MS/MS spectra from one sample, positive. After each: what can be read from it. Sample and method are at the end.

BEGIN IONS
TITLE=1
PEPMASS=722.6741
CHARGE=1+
705.6500 100 C49H85O2+ (NH3 lost)
364.3579 69
369.3521 64
704.5203 61
663.4114 24
359.2631 20
184.0702 18
650.5801 13 C44H76NO2+ (C5H12 lost)
662.3795 13
540.1000 13
665.5265 9
679.5969 9
546.4432 8
362.2887 8
184.9940 8
538.5588 7
460.2687 7
664.2028 6
552.5249 6
647.9215 6
487.3811 5
646.6647 5
339.8121 5
706.7518 5
302.7567 5
330.2538 5
617.8385 5
551.5926 5
243.1996 4
660.5751 4
661.7097 4
453.9847 4
267.0679 4
335.2487 4
628.6283 4
667.6385 4 C46H83O2+ (C3H5N lost)
END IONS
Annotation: Level 3: CE 22:2 | C49H84O2 | [M+NH4]+. RT = 73.5 min

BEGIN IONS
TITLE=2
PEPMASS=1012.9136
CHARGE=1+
713.6391 100 C47H85O4+
95.0850 83 C7H11+
629.5443 63 C41H73O4+
603.5304 55 C39H71O4+
687.6229 51 C45H83O4+
109.1005 45 C8H13+
715.6541 42 C47H87O4+
121.1005 41 C9H13+
631.5630 39 C41H75O4+
97.1006 37 C7H13+
685.6017 31
265.2513 27 C18H33O+
135.1162 26 C10H15+
123.1162 25 C9H15+
659.5933 25 C43H79O4+
739.6511 24
711.6219 22 C47H83O4+
184.0721 20
349.3451 18 C24H45O+
601.5147 17 C39H69O4+
93.0694 17 C7H9+
149.1312 16 C11H17+
690.6375 16 C44H84NO4+
137.1316 15 C10H17+
107.0847 13 C8H11+
91.0534 12 C7H7+
657.5764 11 C43H77O4+
691.6423 11
133.1002 11 C10H13+
151.1467 11 C11H19+
111.1161 10 C8H15+
105.0694 10 C8H9+
347.3297 9 C24H43O+
119.0843 9 C9H11+
163.1476 9 C12H19+
131.0858 9
END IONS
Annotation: Lipid: TG 62:4 (C65H118O6, [M+NH4]+). RT = 72.7 min

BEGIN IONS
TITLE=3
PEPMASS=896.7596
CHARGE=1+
551.5005 100 C35H67O4+
879.7052 69
623.5045 35
575.5023 24
599.5513 14
577.5197 7
311.1684 6
549.4737 6
597.5665 5
313.1898 5
601.6303 5
183.9742 4
293.1930 4
552.3080 3
625.5099 3
861.9012 2
880.7029 2
651.6455 2
END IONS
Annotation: Ion formula C57H102NO6+; adduct and structure open. Class: Glycerolipids. Estimated probability 1.00. RT = 73.3 min

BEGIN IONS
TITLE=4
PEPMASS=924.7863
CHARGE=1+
95.0850 100 C7H11+
313.2502 59 C22H33O+
109.1005 59 C8H13+
131.0846 57 C10H11+
91.0536 56 C7H7+
121.1003 45 C9H13+
119.0847 41 C9H11+
93.0693 40 C7H9+
133.1003 39 C10H13+
105.0693 38 C8H9+
145.1000 36 C11H13+
117.0690 35 C9H9+
97.1006 30 C7H13+
123.1160 30 C9H15+
107.0850 30 C8H11+
201.1621 28 C15H21+
135.1159 28 C10H15+
173.1313 24 C13H17+
147.1156 24 C11H15+
159.1156 23 C12H15+
161.1312 18 C12H17+
203.1783 18 C15H23+
129.0690 16 C10H9+
215.1777 16 C16H23+
157.0997 16 C12H13+
187.1464 16 C14H19+
314.2540 15
185.1312 14 C14H17+
175.1469 14 C13H19+
171.1157 13 C13H15+
143.0847 13 C11H11+
184.0723 13 C9H12O4+•
149.1315 12 C11H17+
577.5153 12 C37H69O4+
111.1159 11 C8H15+
199.1466 11 C15H19+
END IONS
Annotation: Likely formula C59H102O6 ([M+NH4]+, ion C59H106NO6+). Estimated probability 0.99. RT = 72.5 min

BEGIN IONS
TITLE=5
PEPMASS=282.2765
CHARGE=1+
265.2519 100 C18H33O+ (NH3 lost)
247.2224 53
199.1162 17
264.1661 14
222.1597 11
210.1779 9
225.1637 7
213.1232 5
207.1273 4
239.0965 4
177.1434 4
191.1634 4
151.1231 4
184.2361 3
149.0846 3
212.2570 3
240.1468 3
226.2317 3
198.2027 3
170.1516 3
156.0868 3
137.1218 3
125.1388 3
110.0905 3
123.1616 3
138.0666 3
128.0910 2
224.2437 2
165.2127 2
END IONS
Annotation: Ion formula C18H36NO+; adduct and structure open. Estimated probability 0.96. RT = 75.4 min

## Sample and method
Source: Mus musculus
Strain: C57BL/6J
Method: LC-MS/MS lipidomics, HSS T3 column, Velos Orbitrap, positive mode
Material: lung
Study: Lipidomics reveals dramatic lipid compositional changes in the maturing postnatal lung
